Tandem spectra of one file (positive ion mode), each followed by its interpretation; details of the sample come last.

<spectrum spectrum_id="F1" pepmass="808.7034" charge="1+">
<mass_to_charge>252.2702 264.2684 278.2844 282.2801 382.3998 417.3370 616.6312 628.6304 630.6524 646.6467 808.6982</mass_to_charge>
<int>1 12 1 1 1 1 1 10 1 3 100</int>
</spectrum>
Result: Ion C49H94NO7+, likely [M+H-H2O]+ of C49H95NO8; structure open. Likely class: Sphingolipids. (p = 0.98). Observed at 8.6 min.
Annotated peaks: m/z 264.2684 C18H34N+ | m/z 278.2844 C19H36N+ | m/z 282.2801 C18H36NO+ | m/z 417.3370 C27H45O3+ | m/z 630.6524 C43H84NO+ | m/z 646.6467 C43H84NO2+ | m/z 808.6982 precursor

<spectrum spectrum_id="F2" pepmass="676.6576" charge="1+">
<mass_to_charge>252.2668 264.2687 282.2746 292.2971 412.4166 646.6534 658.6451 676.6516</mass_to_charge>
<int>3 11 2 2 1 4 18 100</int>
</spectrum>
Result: Tentative: Cer 18:1;O2/26:1 (C44H85NO3, [M+H]+). Belongs to ceramide. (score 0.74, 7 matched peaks). Observed at 8.7 min.
Annotated peaks: m/z 252.2668 C17H34N+ | m/z 264.2687 C18H34N+ | m/z 412.4166 C26H54NO2+ | m/z 646.6534 C43H84NO2+ | m/z 658.6451 C44H84NO2+ | m/z 676.6516 precursor

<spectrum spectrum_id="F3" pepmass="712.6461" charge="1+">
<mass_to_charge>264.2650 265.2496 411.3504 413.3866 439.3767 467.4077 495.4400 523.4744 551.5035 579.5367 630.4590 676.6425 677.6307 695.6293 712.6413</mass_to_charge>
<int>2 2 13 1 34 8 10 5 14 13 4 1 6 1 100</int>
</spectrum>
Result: The ion is C43H86NO6+. Likely class: Glycerolipids. (p = 1.00). Observed at 9.5 min.
Annotated peaks: m/z 439.3767 C27H51O4+ | m/z 467.4077 C29H55O4+ | m/z 495.4400 C31H59O4+ | m/z 523.4744 C33H63O4+ | m/z 551.5035 C35H67O4+ | m/z 712.6413 precursor

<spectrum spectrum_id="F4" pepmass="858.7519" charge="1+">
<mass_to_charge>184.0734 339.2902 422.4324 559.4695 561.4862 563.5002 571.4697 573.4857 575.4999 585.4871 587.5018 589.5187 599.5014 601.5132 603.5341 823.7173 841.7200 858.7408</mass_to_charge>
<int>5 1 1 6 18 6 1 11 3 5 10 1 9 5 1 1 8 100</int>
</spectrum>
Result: The ion is C54H100NO6+. Likely class: Glycerolipids. (p = 1.00). Observed at 10.1 min.
Annotated peaks: m/z 184.0734 C9H12O4+• | m/z 339.2902 C21H39O3+ | m/z 422.4324 C28H56NO+ | m/z 559.4695 C36H63O4+ | m/z 561.4862 C36H65O4+ | m/z 563.5002 C36H67O4+ | m/z 571.4697 C37H63O4+ | m/z 573.4857 C37H65O4+ | m/z 575.4999 C37H67O4+ | m/z 585.4871 C38H65O4+ | m/z 587.5018 C38H67O4+ | m/z 589.5187 C38H69O4+ | m/z 599.5014 C39H67O4+ | m/z 603.5341 C39H71O4+ | m/z 823.7173 C54H95O5+

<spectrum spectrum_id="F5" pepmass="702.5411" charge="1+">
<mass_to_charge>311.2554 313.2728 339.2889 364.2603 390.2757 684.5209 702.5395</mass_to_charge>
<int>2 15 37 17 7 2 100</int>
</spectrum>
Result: The ion is C39H77NO7P+. Likely class: Glycerophospholipids. (p = 0.99). Observed at 10.8 min.
Annotated peaks: m/z 313.2728 C19H37O3+ | m/z 339.2889 C21H39O3+ | m/z 364.2603 C18H39NO4P+ | m/z 390.2757 C20H41NO4P+ | m/z 702.5395 precursor

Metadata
Source: Mus musculus
Study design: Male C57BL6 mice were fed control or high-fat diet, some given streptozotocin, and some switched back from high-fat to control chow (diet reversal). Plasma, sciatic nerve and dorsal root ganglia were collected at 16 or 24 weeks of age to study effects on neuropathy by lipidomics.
Strain: C57BL/6
Time: 24 weeks of age
Treatment: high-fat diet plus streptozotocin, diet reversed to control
Material: sciatic nerve
Title: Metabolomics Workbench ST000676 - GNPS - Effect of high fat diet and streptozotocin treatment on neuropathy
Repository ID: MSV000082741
